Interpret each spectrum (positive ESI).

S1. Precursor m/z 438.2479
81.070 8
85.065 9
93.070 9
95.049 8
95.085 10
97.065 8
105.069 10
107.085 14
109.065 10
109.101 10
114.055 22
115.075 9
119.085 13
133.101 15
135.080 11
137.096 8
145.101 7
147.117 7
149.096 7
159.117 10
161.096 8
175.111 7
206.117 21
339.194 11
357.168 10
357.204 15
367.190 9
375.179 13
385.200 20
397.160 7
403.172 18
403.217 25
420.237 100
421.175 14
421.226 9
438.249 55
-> Tentative composition C23H36NO7+. RT = 7.6 min.
Peak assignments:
81.070 = C6H9+
85.065 = C5H9O+
93.070 = C7H9+
95.049 = C6H7O+
95.085 = C7H11+
97.065 = C6H9O+
105.069 = C8H9+
107.085 = C8H11+
109.065 = C7H9O+
109.101 = C8H13+
114.055 = C5H8NO2+
115.075 = C6H11O2+
119.085 = C9H11+
135.080 = C9H11O+
137.096 = C9H13O+
147.117 = C11H15+
149.096 = C10H13O+
159.117 = C12H15+
161.096 = C11H13O+
175.111 = C12H15O+
206.117 = C12H16NO2+
339.194 = C22H27O3+
357.168 = C21H25O5+
357.204 = C22H29O4+
367.190 = C23H27O4+
375.179 = C21H27O6+
385.200 = C23H29O5+
420.237 = C23H34NO6+
438.249 = precursor

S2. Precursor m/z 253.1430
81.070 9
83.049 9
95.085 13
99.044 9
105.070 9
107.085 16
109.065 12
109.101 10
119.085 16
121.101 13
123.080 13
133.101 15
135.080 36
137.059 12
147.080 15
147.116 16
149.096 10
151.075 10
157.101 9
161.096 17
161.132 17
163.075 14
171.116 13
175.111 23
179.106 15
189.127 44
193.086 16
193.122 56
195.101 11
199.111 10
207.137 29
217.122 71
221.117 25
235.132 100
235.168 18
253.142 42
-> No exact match. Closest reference: artemisinin, CC1CCC2C(C)C(=O)OC3OC4(C)CCC1C32OO4 ([M+H-H2O]+ 265.1434), shifted by -12.0000 (-C). Ion formula C14H21O4+. The formula is firmer than the structure. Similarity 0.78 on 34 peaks. RT = 7.7 min.
Peak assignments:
81.070 = C6H9+
83.049 = C5H7O+
95.085 = C7H11+
99.044 = C5H7O2+
105.070 = C8H9+
107.085 = C8H11+
109.065 = C7H9O+
109.101 = C8H13+
119.085 = C9H11+
123.080 = C8H11O+
135.080 = C9H11O+
147.080 = C10H11O+
147.116 = C11H15+
149.096 = C10H13O+
151.075 = C9H11O2+
161.096 = C11H13O+
161.132 = C12H17+
171.116 = C13H15+
175.111 = C12H15O+
179.106 = C11H15O2+
189.127 = C13H17O+
193.122 = C12H17O2+
195.101 = C11H15O3+
199.111 = C14H15O+
207.137 = C13H19O2+
217.122 = C14H17O2+
235.132 = C14H19O3+
253.142 = precursor

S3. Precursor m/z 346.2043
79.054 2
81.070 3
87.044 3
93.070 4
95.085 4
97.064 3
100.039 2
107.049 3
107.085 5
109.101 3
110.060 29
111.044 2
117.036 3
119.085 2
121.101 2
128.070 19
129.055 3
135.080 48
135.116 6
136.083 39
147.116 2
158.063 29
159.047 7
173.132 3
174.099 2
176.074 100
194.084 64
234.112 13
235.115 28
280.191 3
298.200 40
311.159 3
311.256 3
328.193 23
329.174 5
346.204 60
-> Tentative composition C17H32NO4S+. RT = 8.1 min.
Peak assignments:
93.070 = C7H9+
95.085 = C7H11+
107.085 = C8H11+
110.060 = C6H8NO+
128.070 = C6H10NO2+
135.080 = C9H11O+
135.116 = C10H15+
158.063 = C7H12NOS+
159.047 = C7H11O2S+
176.074 = C7H14NO2S+
194.084 = C7H16NO3S+
235.115 = C14H19OS+
298.200 = C16H28NO4+
328.193 = C17H30NO3S+
346.204 = precursor

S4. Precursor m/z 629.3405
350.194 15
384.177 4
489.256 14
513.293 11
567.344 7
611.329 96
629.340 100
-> Formula C36H42F2N6O2 ([M+H]+), rings plus double bonds: 18. No structure assigned. RT = 8.2 min.
Peak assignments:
350.194 = C20H26F2NO2+
513.293 = C33H38FN2O2+
567.344 = C34H43N6O2+
611.329 = C36H41F2N6O+
629.340 = precursor

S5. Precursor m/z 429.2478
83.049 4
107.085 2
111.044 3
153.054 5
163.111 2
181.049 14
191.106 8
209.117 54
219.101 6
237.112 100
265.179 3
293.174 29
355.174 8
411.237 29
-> Ion formula C22H37O8+; adduct and structure open. RT = 8.2 min.
Peak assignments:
153.054 = C8H9O3+
181.049 = C9H9O4+
191.106 = C12H15O2+
209.117 = C12H17O3+
219.101 = C13H15O3+
237.112 = C13H17O4+
293.174 = C17H25O4+
355.174 = C18H27O7+
411.237 = C22H35O7+

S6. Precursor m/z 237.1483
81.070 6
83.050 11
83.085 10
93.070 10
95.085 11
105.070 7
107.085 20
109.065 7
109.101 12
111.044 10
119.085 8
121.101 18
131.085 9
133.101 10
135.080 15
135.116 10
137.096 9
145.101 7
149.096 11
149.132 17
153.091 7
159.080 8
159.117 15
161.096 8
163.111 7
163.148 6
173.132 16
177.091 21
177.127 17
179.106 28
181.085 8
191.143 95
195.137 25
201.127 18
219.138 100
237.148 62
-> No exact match. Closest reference: Terrecyclic Acid, C=C1C(=O)CC2C3CCC(C(=O)O)C12CC3(C)C ([M+H]+ 249.1485), shifted by -12.0000 (-C). That gives C14H20O3 ([M+H]+). Treat the relationship as a lead only. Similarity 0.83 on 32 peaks. RT = 8.2 min.
Peak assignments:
81.070 = C6H9+
83.085 = C6H11+
93.070 = C7H9+
95.085 = C7H11+
105.070 = C8H9+
107.085 = C8H11+
109.065 = C7H9O+
109.101 = C8H13+
119.085 = C9H11+
131.085 = C10H11+
135.080 = C9H11O+
135.116 = C10H15+
149.096 = C10H13O+
149.132 = C11H17+
153.091 = C9H13O2+
159.117 = C12H15+
161.096 = C11H13O+
163.111 = C11H15O+
163.148 = C12H19+
173.132 = C13H17+
177.091 = C11H13O2+
177.127 = C12H17O+
181.085 = C10H13O3+
191.143 = C13H19O+
195.137 = C12H19O2+
201.127 = C14H17O+
219.138 = C14H19O2+
237.148 = precursor

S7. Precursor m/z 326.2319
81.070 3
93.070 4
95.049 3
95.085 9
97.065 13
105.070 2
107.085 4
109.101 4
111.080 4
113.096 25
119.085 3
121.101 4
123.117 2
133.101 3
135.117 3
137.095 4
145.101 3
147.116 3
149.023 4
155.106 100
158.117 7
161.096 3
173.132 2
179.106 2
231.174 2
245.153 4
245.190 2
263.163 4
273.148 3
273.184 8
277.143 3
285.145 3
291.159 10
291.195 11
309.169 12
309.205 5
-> Ion formula C18H32NO4+; adduct and structure open. RT = 8.2 min.
Peak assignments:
95.085 = C7H11+
97.065 = C6H9O+
107.085 = C8H11+
109.101 = C8H13+
113.096 = C7H13O+
155.106 = C9H15O2+
158.117 = C8H16NO2+
245.153 = C16H21O2+
263.163 = C16H23O3+
273.184 = C18H25O2+
291.195 = C18H27O3+
309.205 = C18H29O4+

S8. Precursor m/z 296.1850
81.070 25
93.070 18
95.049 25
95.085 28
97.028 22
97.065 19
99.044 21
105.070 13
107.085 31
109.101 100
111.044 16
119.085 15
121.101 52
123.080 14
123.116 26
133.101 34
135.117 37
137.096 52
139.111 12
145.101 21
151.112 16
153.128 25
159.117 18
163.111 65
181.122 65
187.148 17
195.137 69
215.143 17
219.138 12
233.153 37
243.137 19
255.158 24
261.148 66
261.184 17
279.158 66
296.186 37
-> C16H26NO4+; most likely C16H22O4 as [M+NH4]+. No structure assigned. RT = 8.4 min.
Peak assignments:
81.070 = C6H9+
93.070 = C7H9+
95.049 = C6H7O+
95.085 = C7H11+
97.028 = C5H5O2+
97.065 = C6H9O+
99.044 = C5H7O2+
105.070 = C8H9+
107.085 = C8H11+
109.101 = C8H13+
111.044 = C6H7O2+
119.085 = C9H11+
123.080 = C8H11O+
123.116 = C9H15+
135.117 = C10H15+
137.096 = C9H13O+
139.111 = C9H15O+
151.112 = C10H15O+
153.128 = C10H17O+
159.117 = C12H15+
163.111 = C11H15O+
181.122 = C11H17O2+
187.148 = C14H19+
195.137 = C12H19O2+
215.143 = C15H19O+
219.138 = C14H19O2+
233.153 = C15H21O2+
243.137 = C16H19O2+
255.158 = C14H23O4+
261.148 = C16H21O3+
279.158 = C16H23O4+
296.186 = precursor

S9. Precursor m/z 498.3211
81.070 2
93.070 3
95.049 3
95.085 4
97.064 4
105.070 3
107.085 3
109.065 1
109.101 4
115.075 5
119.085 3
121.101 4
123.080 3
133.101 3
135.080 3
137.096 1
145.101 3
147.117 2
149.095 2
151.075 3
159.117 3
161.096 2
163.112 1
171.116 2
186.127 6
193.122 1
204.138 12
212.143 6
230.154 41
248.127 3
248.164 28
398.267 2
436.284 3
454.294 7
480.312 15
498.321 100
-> Ion formula C30H44NO5+; adduct and structure open. RT = 8.4 min.
Peak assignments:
93.070 = C7H9+
95.049 = C6H7O+
95.085 = C7H11+
97.064 = C6H9O+
105.070 = C8H9+
107.085 = C8H11+
109.101 = C8H13+
115.075 = C6H11O2+
119.085 = C9H11+
123.080 = C8H11O+
135.080 = C9H11O+
151.075 = C9H11O2+
159.117 = C12H15+
161.096 = C11H13O+
186.127 = C13H16N+
204.138 = C13H18NO+
212.143 = C15H18N+
230.154 = C15H20NO+
248.127 = C14H18NO3+
248.164 = C15H22NO2+
436.284 = C28H38NO3+
454.294 = C28H40NO4+
480.312 = C30H42NO4+
498.321 = precursor

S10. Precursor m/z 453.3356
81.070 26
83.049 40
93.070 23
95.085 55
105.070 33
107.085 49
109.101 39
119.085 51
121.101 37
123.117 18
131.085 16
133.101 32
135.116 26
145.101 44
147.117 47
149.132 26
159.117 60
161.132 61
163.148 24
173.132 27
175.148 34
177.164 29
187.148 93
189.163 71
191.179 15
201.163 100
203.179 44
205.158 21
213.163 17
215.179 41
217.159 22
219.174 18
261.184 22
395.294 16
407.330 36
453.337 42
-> Ion formula C30H45O3+; adduct and structure open. Class: Prenol lipids. RT = 8.6 min.
Peak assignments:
81.070 = C6H9+
83.049 = C5H7O+
93.070 = C7H9+
95.085 = C7H11+
105.070 = C8H9+
107.085 = C8H11+
109.101 = C8H13+
119.085 = C9H11+
123.117 = C9H15+
131.085 = C10H11+
135.116 = C10H15+
147.117 = C11H15+
149.132 = C11H17+
159.117 = C12H15+
161.132 = C12H17+
163.148 = C12H19+
173.132 = C13H17+
175.148 = C13H19+
177.164 = C13H21+
187.148 = C14H19+
189.163 = C14H21+
191.179 = C14H23+
201.163 = C15H21+
203.179 = C15H23+
205.158 = C14H21O+
213.163 = C16H21+
215.179 = C16H23+
217.159 = C15H21O+
219.174 = C15H23O+
261.184 = C17H25O2+
395.294 = C27H39O2+
407.330 = C29H43O+
453.337 = precursor

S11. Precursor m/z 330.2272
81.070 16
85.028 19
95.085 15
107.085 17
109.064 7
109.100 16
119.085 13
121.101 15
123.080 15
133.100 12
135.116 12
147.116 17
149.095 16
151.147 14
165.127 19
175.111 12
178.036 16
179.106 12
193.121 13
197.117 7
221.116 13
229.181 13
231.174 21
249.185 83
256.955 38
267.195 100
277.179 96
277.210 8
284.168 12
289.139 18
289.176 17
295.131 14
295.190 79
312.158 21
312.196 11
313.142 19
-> C17H32NO5+; most likely C17H28O5 as [M+NH4]+. No structure assigned. RT = 8.7 min.
Peak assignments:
81.070 = C6H9+
85.028 = C4H5O2+
95.085 = C7H11+
107.085 = C8H11+
109.064 = C7H9O+
109.100 = C8H13+
119.085 = C9H11+
123.080 = C8H11O+
135.116 = C10H15+
147.116 = C11H15+
149.095 = C10H13O+
151.147 = C11H19+
165.127 = C11H17O+
175.111 = C12H15O+
179.106 = C11H15O2+
197.117 = C11H17O3+
229.181 = C16H23N+•
231.174 = C16H23O+
249.185 = C16H25O2+
267.195 = C16H27O3+
277.179 = C17H25O3+
295.190 = C17H27O4+

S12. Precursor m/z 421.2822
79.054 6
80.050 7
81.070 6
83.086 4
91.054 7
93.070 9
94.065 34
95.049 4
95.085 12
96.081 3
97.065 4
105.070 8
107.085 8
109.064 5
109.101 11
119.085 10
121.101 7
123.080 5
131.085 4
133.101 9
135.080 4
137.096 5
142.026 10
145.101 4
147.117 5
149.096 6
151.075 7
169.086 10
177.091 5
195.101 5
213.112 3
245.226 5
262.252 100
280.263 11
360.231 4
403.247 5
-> C20H42N2O5P+; most likely C20H41N2O5P as [M+H]+. No structure assigned. RT = 8.7 min.
Candidates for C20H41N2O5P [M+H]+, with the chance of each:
CCCCCCCCCC=CCCC=CC(O)C(N)COP(=O)(O)OCCN (in silico), p=0.16
none of these, p=0.84
Peak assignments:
79.054 = C6H7+
80.050 = C5H6N+
81.070 = C6H9+
91.054 = C7H7+
93.070 = C7H9+
94.065 = C6H8N+
95.049 = C6H7O+
95.085 = C7H11+
105.070 = C8H9+
107.085 = C8H11+
109.064 = C7H9O+
109.101 = C8H13+
119.085 = C9H11+
123.080 = C8H11O+
135.080 = C9H11O+
137.096 = C9H13O+
142.026 = C2H9NO4P+
147.117 = C11H15+
149.096 = C10H13O+
151.075 = C9H11O2+
177.091 = C11H13O2+
245.226 = C18H29+
262.252 = C18H32N+
280.263 = C18H34NO+

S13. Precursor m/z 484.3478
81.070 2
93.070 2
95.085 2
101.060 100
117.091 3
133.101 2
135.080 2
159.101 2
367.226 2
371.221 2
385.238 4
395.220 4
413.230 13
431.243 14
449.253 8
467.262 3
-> C23H50NO9+; most likely C23H46O9 as [M+NH4]+. No structure assigned. RT = 8.8 min.
Peak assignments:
101.060 = C5H9O2+

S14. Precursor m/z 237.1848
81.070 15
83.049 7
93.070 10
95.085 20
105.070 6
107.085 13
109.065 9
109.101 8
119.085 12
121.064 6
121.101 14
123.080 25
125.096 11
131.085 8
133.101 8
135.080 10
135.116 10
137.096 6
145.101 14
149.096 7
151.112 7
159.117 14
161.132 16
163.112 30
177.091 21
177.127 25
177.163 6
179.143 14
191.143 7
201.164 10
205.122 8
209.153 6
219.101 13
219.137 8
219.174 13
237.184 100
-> Ion formula C15H25O2+; adduct and structure open. RT = 8.8 min.
Peak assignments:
81.070 = C6H9+
83.049 = C5H7O+
93.070 = C7H9+
95.085 = C7H11+
105.070 = C8H9+
107.085 = C8H11+
109.065 = C7H9O+
109.101 = C8H13+
119.085 = C9H11+
121.064 = C8H9O+
123.080 = C8H11O+
125.096 = C8H13O+
135.080 = C9H11O+
135.116 = C10H15+
137.096 = C9H13O+
149.096 = C10H13O+
151.112 = C10H15O+
159.117 = C12H15+
161.132 = C12H17+
163.112 = C11H15O+
177.127 = C12H17O+
177.163 = C13H21+
179.143 = C12H19O+
191.143 = C13H19O+
201.164 = C15H21+
209.153 = C13H21O2+
219.174 = C15H23O+
237.184 = precursor

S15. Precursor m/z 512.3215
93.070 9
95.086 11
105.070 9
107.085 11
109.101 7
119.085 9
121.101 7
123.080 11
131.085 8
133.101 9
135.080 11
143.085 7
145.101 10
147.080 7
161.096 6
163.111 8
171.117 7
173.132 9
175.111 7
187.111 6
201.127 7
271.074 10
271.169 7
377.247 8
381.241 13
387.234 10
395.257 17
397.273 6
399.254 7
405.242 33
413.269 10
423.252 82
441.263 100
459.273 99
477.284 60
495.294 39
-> Ion formula C27H46NO8+; adduct and structure open. RT = 8.8 min.
Peak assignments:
93.070 = C7H9+
95.086 = C7H11+
105.070 = C8H9+
107.085 = C8H11+
109.101 = C8H13+
119.085 = C9H11+
123.080 = C8H11O+
131.085 = C10H11+
135.080 = C9H11O+
143.085 = C11H11+
147.080 = C10H11O+
161.096 = C11H13O+
163.111 = C11H15O+
171.117 = C13H15+
173.132 = C13H17+
175.111 = C12H15O+
187.111 = C13H15O+
201.127 = C14H17O+
271.169 = C18H23O2+
377.247 = C26H33O2+
381.241 = C25H33O3+
395.257 = C26H35O3+
397.273 = C26H37O3+
399.254 = C25H35O4+
413.269 = C26H37O4+
423.252 = C27H35O4+
441.263 = C27H37O5+
459.273 = C27H39O6+
477.284 = C27H41O7+
495.294 = C27H43O8+

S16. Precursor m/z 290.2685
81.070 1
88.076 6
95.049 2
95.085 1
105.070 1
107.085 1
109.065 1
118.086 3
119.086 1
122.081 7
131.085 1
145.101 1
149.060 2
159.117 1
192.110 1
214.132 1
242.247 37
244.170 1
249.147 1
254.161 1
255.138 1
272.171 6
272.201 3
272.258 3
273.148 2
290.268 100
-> Ion formula C16H36NO3+; adduct and structure open. Class: Organonitrogen compounds. RT = 9.0 min.
Candidates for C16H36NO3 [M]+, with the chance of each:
dodecyl-hydroxy-bis(2-hydroxyethyl)azanium, CCCCCCCCCCCC[N+](O)(CCO)CCO, p=0.30
CCCCCCCCCCCC[N+](CO)(CO)CCO (in silico), p=0.04
none of these, p=0.66
Peak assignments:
88.076 = C4H10NO+
95.049 = C6H7O+
118.086 = C5H12NO2+
122.081 = C4H12NO3+
242.247 = C15H32NO+
272.258 = C16H34NO2+
290.268 = precursor

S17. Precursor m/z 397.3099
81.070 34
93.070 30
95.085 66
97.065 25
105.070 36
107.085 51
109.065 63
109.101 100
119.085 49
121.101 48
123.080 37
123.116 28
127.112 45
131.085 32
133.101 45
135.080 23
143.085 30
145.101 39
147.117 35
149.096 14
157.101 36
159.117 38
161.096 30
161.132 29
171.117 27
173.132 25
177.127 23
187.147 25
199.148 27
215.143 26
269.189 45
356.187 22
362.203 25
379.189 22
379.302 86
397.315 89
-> Ion formula C27H41O2+; adduct and structure open. RT = 9.0 min.
Candidates, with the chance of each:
Calcitetrol, C=C1C(=CC=C2CCCC3(C)C2CCC3C(C)CCC(O)C(C)(C)O)CC(O)CC1O as [M+H-2H2O]+, p=0.07
delta7-Dafachronic acid, CC(CCCC(C)C1CCC2C3=CCC4CC(=O)CCC4(C)C3CCC21C)C(=O)O as [M+H-H2O]+, p=0.03
none of these, p=0.90
Peak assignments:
81.070 = C6H9+
93.070 = C7H9+
95.085 = C7H11+
97.065 = C6H9O+
105.070 = C8H9+
107.085 = C8H11+
109.065 = C7H9O+
109.101 = C8H13+
119.085 = C9H11+
123.080 = C8H11O+
123.116 = C9H15+
127.112 = C8H15O+
131.085 = C10H11+
135.080 = C9H11O+
143.085 = C11H11+
147.117 = C11H15+
149.096 = C10H13O+
157.101 = C12H13+
159.117 = C12H15+
161.096 = C11H13O+
161.132 = C12H17+
171.117 = C13H15+
173.132 = C13H17+
177.127 = C12H17O+
187.147 = C14H19+
199.148 = C15H19+
215.143 = C15H19O+
269.189 = C19H25O+

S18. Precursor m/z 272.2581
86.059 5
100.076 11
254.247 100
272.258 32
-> C16H34NO2+; most likely C16H33NO2 as [M+H]+. No structure assigned. RT = 9.1 min.
Candidates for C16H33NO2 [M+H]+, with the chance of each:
CCCCCCCCCCCCN1CCOC(O)C1 (in silico), p=0.11
none of these, p=0.89
Peak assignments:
86.059 = C4H8NO+
100.076 = C5H10NO+
254.247 = C16H32NO+
272.258 = precursor
